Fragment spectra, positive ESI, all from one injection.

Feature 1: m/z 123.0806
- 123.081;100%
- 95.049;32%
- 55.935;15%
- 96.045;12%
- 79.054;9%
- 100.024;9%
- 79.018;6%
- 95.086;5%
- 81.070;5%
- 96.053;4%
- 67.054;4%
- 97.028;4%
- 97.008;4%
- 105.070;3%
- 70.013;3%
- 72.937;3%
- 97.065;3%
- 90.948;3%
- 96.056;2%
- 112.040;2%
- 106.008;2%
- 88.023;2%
C8H11O+; most likely C8H10O as [M+H]+. No structure assigned. Confidence 0.95. Elutes at 3 s.
Candidates for C8H10O [M+H]+, with the chance of each: 4-Ethylphenol, CCc1ccc(O)cc1: 0.12; 2-Ethylphenol, CCc1ccccc1O: 0.07; 3-Ethylphenol, CCc1cccc(O)c1: 0.06; 2-Phenylethanol, OCCc1ccccc1: 0.03; 1-Phenylethanol, CC(O)c1ccccc1: 0.03; none of these: 0.69
Fragment ions: 67.054 C5H7+ (loss of C3H4O); 79.018 C5H3O+ (loss of C3H8); 79.054 C6H7+ (loss of C2H4O); 81.070 C6H9+ (loss of C2H2O); 95.049 C6H7O+ (loss of C2H4); 95.086 C7H11+ (loss of CO); 97.065 C6H9O+ (loss of C2H2); 105.070 C8H9+ (loss of H2O); 123.081 C8H11O+ (precursor)

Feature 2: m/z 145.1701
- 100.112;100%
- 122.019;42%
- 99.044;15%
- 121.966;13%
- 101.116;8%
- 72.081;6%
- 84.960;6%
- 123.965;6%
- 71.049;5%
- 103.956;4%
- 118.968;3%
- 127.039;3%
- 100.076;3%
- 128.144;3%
C8H21N2+; most likely C8H20N2 as [M+H]+. No structure assigned. Likely class: Organonitrogen compounds. Confidence 0.93. Elutes at 3 s.
Fragment ions: 72.081 C4H10N+ (loss of C4H11N); 100.112 C6H14N+ (loss of C2H7N)

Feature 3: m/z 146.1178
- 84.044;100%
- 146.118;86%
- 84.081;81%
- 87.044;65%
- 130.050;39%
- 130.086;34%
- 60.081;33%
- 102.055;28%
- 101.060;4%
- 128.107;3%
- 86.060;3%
The ion is C7H16NO2+. Confidence 1.00. Elutes at 15 s.
Fragment ions: 60.081 C3H10N+ (loss of C4H6O2); 84.044 C4H6NO+ (loss of C3H10O); 84.081 C5H10N+ (loss of C2H6O2); 87.044 C4H7O2+ (loss of C3H9N); 101.060 C5H9O2+ (loss of C2H7N); 102.055 C4H8NO2+ (loss of C3H8); 130.086 C6H12NO2+ (loss of CH4); 146.118 C7H16NO2+ (precursor)

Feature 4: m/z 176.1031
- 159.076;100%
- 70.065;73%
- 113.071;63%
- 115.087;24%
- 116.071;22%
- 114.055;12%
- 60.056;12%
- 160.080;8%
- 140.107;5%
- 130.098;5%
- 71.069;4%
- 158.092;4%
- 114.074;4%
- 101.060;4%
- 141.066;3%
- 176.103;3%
C6H13N3O3, seen as [M+H]+. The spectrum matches Citrulline, NC(=O)NCCCC(N)C(=O)O (MSI level 2). Belongs to Organic acids and derivatives / Carboxylic acids and derivatives. Elutes at 16 s.
Fragment ions: 70.065 C4H8N+; 113.071 C5H9N2O+ (loss of CH5NO2); 114.055 C5H8NO2+ (loss of CH6N2O); 115.087 C5H11N2O+ (loss of CH3NO2); 116.071 C5H10NO2+ from *CCCC(N)C(=O)O; 130.098 C5H12N3O+ (loss of CH2O2); 141.066 C6H9N2O2+ (loss of H2O + NH3); 159.076 C6H11N2O3+ (loss of NH3); 176.103 C6H14N3O3+ (precursor)

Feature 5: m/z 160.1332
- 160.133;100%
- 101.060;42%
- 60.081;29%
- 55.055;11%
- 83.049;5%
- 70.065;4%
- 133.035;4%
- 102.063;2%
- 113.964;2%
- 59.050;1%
The ion is C8H18NO2+. Confidence 1.00. Elutes at 16 s.
Fragment ions: 55.055 C4H7+; 60.081 C3H10N+; 70.065 C4H8N+ (loss of C4H10O2); 83.049 C5H7O+ (loss of C3H11NO); 101.060 C5H9O2+ (loss of C3H9N); 160.133 C8H18NO2+ (precursor)

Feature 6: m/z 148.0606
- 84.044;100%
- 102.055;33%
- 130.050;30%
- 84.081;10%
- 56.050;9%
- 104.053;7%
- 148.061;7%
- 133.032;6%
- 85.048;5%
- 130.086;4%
Neutral formula C5H9NO4 ([M+H]+); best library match glutamic acid, SMILES NC(CCC(=O)O)C(=O)O. (Organic acids and derivatives / Carboxylic acids and derivatives). Elutes at 17 s.
Fragment ions: 56.050 C3H6N+ (loss of C2H4O4); 84.044 C4H6NO+ (loss of CH2O2 + H2O); 102.055 C4H8NO2+ (loss of CH2O2); 130.050 C5H8NO3+ (loss of H2O); 148.061 C5H10NO4+ (precursor)

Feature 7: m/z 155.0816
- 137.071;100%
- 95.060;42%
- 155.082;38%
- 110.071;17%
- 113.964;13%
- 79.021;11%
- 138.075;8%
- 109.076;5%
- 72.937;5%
C7H11N2O2+; most likely C7H10N2O2 as [M+H]+. No structure assigned. Confidence 0.98. Elutes at 18 s.
Fragment ions: 95.060 C5H7N2+ (loss of C2H4O2); 109.076 C6H9N2+ (loss of CH2O2); 137.071 C7H9N2O+ (loss of H2O); 155.082 C7H11N2O2+ (precursor)

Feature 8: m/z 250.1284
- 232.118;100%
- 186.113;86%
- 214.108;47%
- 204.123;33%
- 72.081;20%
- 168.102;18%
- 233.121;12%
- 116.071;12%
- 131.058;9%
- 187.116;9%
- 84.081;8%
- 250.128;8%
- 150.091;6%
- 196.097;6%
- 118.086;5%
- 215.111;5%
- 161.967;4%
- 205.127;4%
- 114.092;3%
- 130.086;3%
C10H20NO6+; most likely C10H19NO6 as [M+H]+. No structure assigned. Likely class: Carboxylic acids and derivatives. Confidence 0.99. Elutes at 18 s.
Candidates for C10H19NO6 [M+H]+, with the chance of each: CC(C)C(NCC1(O)OCC(O)C1O)C(=O)O (in silico): 0.14; CC(C)C(NCC(=O)C(O)C(O)CO)C(=O)O: 0.13; O=C(O)CCCCNCC1(O)OCC(O)C1O: 0.04; none of these: 0.69
Fragment ions: 72.081 C4H10N+; 84.081 C5H10N+; 116.071 C5H10NO2+; 118.086 C5H12NO2+; 150.091 C9H12NO+; 168.102 C9H14NO2+ (loss of CH6O4); 186.113 C9H16NO3+ (loss of CH2O2 + H2O); 196.097 C10H14NO3+ (loss of 3 H2O); 204.123 C9H18NO4+ (loss of CH2O2); 214.108 C10H16NO4+ (loss of 2 H2O); 232.118 C10H18NO5+ (loss of H2O); 250.128 C10H20NO6+ (precursor)

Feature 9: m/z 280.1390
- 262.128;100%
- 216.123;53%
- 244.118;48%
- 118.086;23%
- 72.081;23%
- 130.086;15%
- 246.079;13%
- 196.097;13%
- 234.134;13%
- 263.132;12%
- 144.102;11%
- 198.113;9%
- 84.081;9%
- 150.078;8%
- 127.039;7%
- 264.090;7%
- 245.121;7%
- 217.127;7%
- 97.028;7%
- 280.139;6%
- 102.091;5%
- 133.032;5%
C11H22NO7+; most likely C11H21NO7 as [M+H]+. No structure assigned. Likely class: Carboxylic acids and derivatives. Confidence 0.98. Elutes at 18 s.
Candidates for C11H21NO7 [M+H]+, with the chance of each: N-(1-Deoxy-1-fructosyl)valine, CC(C)C(NCC1(O)OC(CO)C(O)C1O)C(=O)O: 0.15; CC(C)C(NCC(=O)C(O)C(O)C(O)CO)C(=O)O: 0.08; N-(1-deoxy-fructopyranos-1-yl)-valine betaine, CC(C)C(NCC1(O)OCC(O)C(O)C1O)C(=O)O: 0.07; none of these: 0.70
Fragment ions: 72.081 C4H10N+; 84.081 C5H10N+; 97.028 C5H5O2+; 102.091 C5H12NO+; 118.086 C5H12NO2+; 127.039 C6H7O3+; 130.086 C6H12NO2+; 144.102 C7H14NO2+; 196.097 C10H14NO3+ (loss of CH8O4); 198.113 C10H16NO3+ (loss of CH6O4); 216.123 C10H18NO4+ (loss of CH2O2 + H2O); 234.134 C10H20NO5+ (loss of CH2O2); 244.118 C11H18NO5+ (loss of 2 H2O); 262.128 C11H20NO6+ (loss of H2O); 280.139 C11H22NO7+ (precursor)

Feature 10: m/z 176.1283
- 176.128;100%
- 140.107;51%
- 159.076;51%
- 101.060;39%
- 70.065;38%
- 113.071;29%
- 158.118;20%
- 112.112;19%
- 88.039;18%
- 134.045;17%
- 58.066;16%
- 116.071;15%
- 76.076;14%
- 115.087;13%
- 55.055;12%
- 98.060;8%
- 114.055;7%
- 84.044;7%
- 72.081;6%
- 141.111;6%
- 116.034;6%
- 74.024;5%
C8H18NO3+; most likely C8H17NO3 as [M+H]+. No structure assigned. Confidence 0.98. Elutes at 18 s.
Candidates for C8H17NO3 [M+H]+, with the chance of each: 5-(2-hydroxypropylamino)pentanoic acid, CC(O)CNCCCCC(=O)O: 0.24; 5-(3-hydroxypropylamino)pentanoic acid, O=C(O)CCCCNCCCO: 0.04; none of these: 0.72
Fragment ions: 55.055 C4H7+; 58.066 C3H8N+; 70.065 C4H8N+; 72.081 C4H10N+; 74.024 C2H4NO2+; 76.076 C3H10NO+; 84.044 C4H6NO+ (loss of C4H12O2); 88.039 C3H6NO2+ (loss of C5H12O); 98.060 C5H8NO+ (loss of C3H10O2); 101.060 C5H9O2+ (loss of C3H9NO); 112.112 C7H14N+ (loss of CH2O2 + H2O); 114.055 C5H8NO2+ (loss of C3H10O); 116.071 C5H10NO2+ (loss of C3H8O); 140.107 C8H14NO+ (loss of 2 H2O); 158.118 C8H16NO2+ (loss of H2O); 176.128 C8H18NO3+ (precursor)

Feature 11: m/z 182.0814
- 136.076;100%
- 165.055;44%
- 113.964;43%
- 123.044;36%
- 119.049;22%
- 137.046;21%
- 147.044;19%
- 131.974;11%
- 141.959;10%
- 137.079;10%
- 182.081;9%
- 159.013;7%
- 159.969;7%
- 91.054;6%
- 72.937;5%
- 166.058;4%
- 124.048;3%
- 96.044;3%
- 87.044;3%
Tyrosine, NC(Cc1ccc(O)cc1)C(=O)O; C9H11NO3, [M+H]+. No standard was run. Likely class: Carboxylic acids and derivatives. Confidence 0.93. Elutes at 19 s.
Candidates for C9H11NO3 [M+H]+, with the chance of each: Tyrosine, NC(Cc1ccc(O)cc1)C(=O)O: 0.93; none of these: 0.07
Fragment ions: 91.054 C7H7+ benzyl/tropylium; 119.049 C8H7O+ (loss of CH5NO2); 123.044 C7H7O2+ (loss of C2H5NO); 136.076 C8H10NO+ tyrosine immonium; 147.044 C9H7O2+ (loss of H2O + NH3); 165.055 C9H9O3+ (loss of NH3); 182.081 C9H12NO3+ (precursor)

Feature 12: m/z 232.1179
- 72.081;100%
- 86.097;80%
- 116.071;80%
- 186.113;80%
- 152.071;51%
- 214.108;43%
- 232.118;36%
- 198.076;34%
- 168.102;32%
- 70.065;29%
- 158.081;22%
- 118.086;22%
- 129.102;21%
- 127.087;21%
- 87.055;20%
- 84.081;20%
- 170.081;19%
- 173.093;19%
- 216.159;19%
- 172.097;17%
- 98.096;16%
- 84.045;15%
The ion is C10H18NO5+. Likely class: Carboxylic acids and derivatives. Confidence 1.00. Elutes at 19 s.
Fragment ions: 70.065 C4H8N+; 72.081 C4H10N+; 84.045 C4H6NO+; 84.081 C5H10N+; 86.097 C5H12N+; 98.096 C6H12N+; 116.071 C5H10NO2+; 118.086 C5H12NO2+; 152.071 C8H10NO2+ (loss of C2H8O3); 158.081 C7H12NO3+ (loss of C3H6O2); 168.102 C9H14NO2+ (loss of CH2O2 + H2O); 170.081 C8H12NO3+ (loss of C2H6O2); 172.097 C8H14NO3+ (loss of C2H4O2); 186.113 C9H16NO3+ (loss of CH2O2); 198.076 C9H12NO4+ (loss of CH6O); 214.108 C10H16NO4+ (loss of H2O); 232.118 C10H18NO5+ (precursor)

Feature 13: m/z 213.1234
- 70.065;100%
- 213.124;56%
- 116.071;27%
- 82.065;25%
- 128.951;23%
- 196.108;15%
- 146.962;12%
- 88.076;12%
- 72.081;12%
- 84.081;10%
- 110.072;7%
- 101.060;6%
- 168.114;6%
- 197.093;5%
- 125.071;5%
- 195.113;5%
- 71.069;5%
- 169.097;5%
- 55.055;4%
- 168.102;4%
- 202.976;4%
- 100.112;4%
C10H17N2O3+; most likely C10H16N2O3 as [M+H]+. No structure assigned. Likely class: Carboxylic acids and derivatives. Confidence 0.78. Elutes at 19 s.
Fragment ions: 55.055 C4H7+; 70.065 C4H8N+; 72.081 C4H10N+; 82.065 C5H8N+; 84.081 C5H10N+; 88.076 C4H10NO+; 100.112 C6H14N+; 101.060 C5H9O2+; 116.071 C5H10NO2+ (loss of C5H7NO); 125.071 C6H9N2O+ (loss of C4H8O2); 168.102 C9H14NO2+ (loss of CH3NO); 169.097 C8H13N2O2+ (loss of C2H4O); 195.113 C10H15N2O2+ (loss of H2O); 197.093 C9H13N2O3+ (loss of CH4); 213.124 C10H17N2O3+ (precursor)

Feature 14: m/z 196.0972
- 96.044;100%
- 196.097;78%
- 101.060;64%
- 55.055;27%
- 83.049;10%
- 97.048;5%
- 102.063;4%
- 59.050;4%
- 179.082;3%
The ion is C10H14NO3+. Confidence 0.99. Elutes at 21 s.
Candidates for C10H13NO3 [M+H]+, with the chance of each: 5-(4-oxo-1-pyridinyl)pentanoic acid, O=C(O)CCCCn1ccc(=O)cc1: 0.14; O=C([O-])CCCC[n+]1cccc(O)c1 (in silico): 0.03; none of these: 0.83
Fragment ions: 55.055 C4H7+; 83.049 C5H7O+; 96.044 C5H6NO+; 101.060 C5H9O2+ (loss of C5H5NO); 196.097 C10H14NO3+ (precursor)

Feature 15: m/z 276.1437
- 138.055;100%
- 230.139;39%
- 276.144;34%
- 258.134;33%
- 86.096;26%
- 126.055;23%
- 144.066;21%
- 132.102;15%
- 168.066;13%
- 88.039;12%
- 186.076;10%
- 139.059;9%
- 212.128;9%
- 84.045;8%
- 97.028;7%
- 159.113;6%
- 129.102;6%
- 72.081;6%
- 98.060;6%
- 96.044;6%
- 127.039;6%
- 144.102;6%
The ion is C12H22NO6+. Likely class: Carboxylic acids and derivatives. Confidence 1.00. Elutes at 22 s.
Candidates for C12H23NO7 [M+H-H2O]+, with the chance of each: CC(C)CC(NC(C=O)C(O)C(O)C(O)CO)C(=O)O: 0.25; CC(C)CC(NCC(=O)C(O)C(O)C(O)CO)C(=O)O: 0.06; none of these: 0.69
Fragment ions: 72.081 C4H10N+; 84.045 C4H6NO+; 86.096 C5H12N+; 88.039 C3H6NO2+; 96.044 C5H6NO+; 97.028 C5H5O2+; 98.060 C5H8NO+; 126.055 C6H8NO2+; 127.039 C6H7O3+; 132.102 C6H14NO2+; 138.055 C7H8NO2+; 144.066 C6H10NO3+; 144.102 C7H14NO2+; 186.076 C8H12NO4+ (loss of C4H10O2); 212.128 C11H18NO3+ (loss of CH2O2 + H2O); 230.139 C11H20NO4+ (loss of CH2O2); 258.134 C12H20NO5+ (loss of H2O); 276.144 C12H22NO6+ (precursor)

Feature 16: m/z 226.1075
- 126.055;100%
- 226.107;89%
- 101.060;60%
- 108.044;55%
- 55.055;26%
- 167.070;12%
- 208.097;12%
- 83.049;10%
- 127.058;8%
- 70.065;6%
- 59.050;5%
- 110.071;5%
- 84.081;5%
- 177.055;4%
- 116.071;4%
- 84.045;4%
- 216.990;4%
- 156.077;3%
C11H16NO4+; most likely C11H15NO4 as [M+H]+. No structure assigned. Confidence 0.76. Elutes at 22 s.
Candidates for C11H15NO4 [M+H]+, with the chance of each: 5-(3-hydroxy-2-methyl-4-oxo-1-pyridinyl)pentanoic acid, Cc1c(O)c(=O)ccn1CCCCC(=O)O: 0.24; none of these: 0.76
Fragment ions: 55.055 C4H7+; 59.050 C3H7O+; 70.065 C4H8N+; 83.049 C5H7O+; 84.081 C5H10N+; 101.060 C5H9O2+; 108.044 C6H6NO+; 126.055 C6H8NO2+; 167.070 C9H11O3+ (loss of C2H5NO); 177.055 C10H9O3+ (loss of CH7NO); 208.097 C11H14NO3+ (loss of H2O); 226.107 C11H16NO4+ (precursor)

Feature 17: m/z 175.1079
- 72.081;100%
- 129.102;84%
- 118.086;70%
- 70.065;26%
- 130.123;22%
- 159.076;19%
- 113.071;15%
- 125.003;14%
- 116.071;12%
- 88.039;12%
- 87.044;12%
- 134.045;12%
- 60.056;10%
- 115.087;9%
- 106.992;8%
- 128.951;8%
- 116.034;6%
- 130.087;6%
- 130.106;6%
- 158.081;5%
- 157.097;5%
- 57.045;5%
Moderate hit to Gly-Val, CC(C)C(NC(=O)CN)C(=O)O; C7H14N2O3 as [M+H]+. The formula is firmer than the structure. Belongs to Carboxylic acids and derivatives. Elutes at 22 s.
Fragment ions: 70.065 C4H8N+; 72.081 C4H10N+; 87.044 C4H7O2+ (loss of C3H8N2O); 113.071 C5H9N2O+ (loss of C2H6O2); 115.087 C5H11N2O+ (loss of C2H4O2); 116.071 C5H10NO2+ (loss of C2H5NO); 118.086 C5H12NO2+ (loss of C2H3NO); 129.102 C6H13N2O+ (loss of CH2O2); 130.087 C6H12NO2+ (loss of CH3NO); 157.097 C7H13N2O2+ (loss of H2O); 159.076 C6H11N2O3+ (loss of CH4)

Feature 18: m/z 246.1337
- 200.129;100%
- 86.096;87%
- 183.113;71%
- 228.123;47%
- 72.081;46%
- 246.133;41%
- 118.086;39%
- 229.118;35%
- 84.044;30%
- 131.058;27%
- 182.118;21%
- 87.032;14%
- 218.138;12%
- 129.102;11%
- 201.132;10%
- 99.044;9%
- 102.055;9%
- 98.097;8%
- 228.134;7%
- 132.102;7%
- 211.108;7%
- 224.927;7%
The ion is C11H20NO5+. Likely class: Carboxylic acids and derivatives. Confidence 0.95. Elutes at 23 s.
Fragment ions: 72.081 C4H10N+; 84.044 C4H6NO+; 86.096 C5H12N+; 98.097 C6H12N+; 99.044 C5H7O2+; 102.055 C4H8NO2+; 118.086 C5H12NO2+; 132.102 C6H14NO2+; 182.118 C10H16NO2+ (loss of CH2O2 + H2O); 200.129 C10H18NO3+ (loss of CH2O2); 218.138 C10H20NO4+ (loss of CO); 228.123 C11H18NO4+ (loss of H2O); 246.133 C11H20NO5+ (precursor)

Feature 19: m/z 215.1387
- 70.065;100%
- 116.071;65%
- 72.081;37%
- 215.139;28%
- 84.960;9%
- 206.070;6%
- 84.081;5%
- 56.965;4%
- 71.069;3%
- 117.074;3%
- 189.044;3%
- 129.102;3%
Level 3: C10H18N2O3 | [M+H]+ | Valylproline or isomer | O=C(O)C1CCCN1C(=O)C(N)C(C)C Could also be H-Pro-Val-OH (CC(C)C(NC(=O)C1CCCN1)C(=O)O). Class: Carboxylic acids and derivatives. Elutes at 24 s.
Fragment ions: 70.065 C4H8N+; 72.081 C4H10N+; 84.081 C5H10N+; 116.071 C5H10NO2+ (loss of C5H9NO); 129.102 C6H13N2O+ (loss of C4H6O2); 215.139 C10H19N2O3+ (precursor)

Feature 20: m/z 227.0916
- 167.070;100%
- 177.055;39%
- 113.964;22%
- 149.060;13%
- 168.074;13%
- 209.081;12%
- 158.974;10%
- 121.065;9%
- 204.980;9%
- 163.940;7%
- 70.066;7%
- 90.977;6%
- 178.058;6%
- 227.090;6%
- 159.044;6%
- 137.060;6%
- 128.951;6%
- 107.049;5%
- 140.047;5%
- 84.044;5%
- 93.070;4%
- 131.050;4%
C11H15O5+; most likely C11H14O5 as [M+H]+. No structure assigned. Confidence 0.95. Elutes at 27 s.
Fragment ions: 93.070 C7H9+; 107.049 C7H7O+; 121.065 C8H9O+; 131.050 C9H7O+ (loss of C2H8O4); 137.060 C8H9O2+ (loss of C3H6O3); 149.060 C9H9O2+ (loss of C2H6O3); 159.044 C10H7O2+ (loss of CH8O3); 167.070 C9H11O3+ (loss of C2H4O2); 177.055 C10H9O3+ (loss of CH6O2); 209.081 C11H13O4+ (loss of H2O); 227.090 C11H15O5+ (precursor)
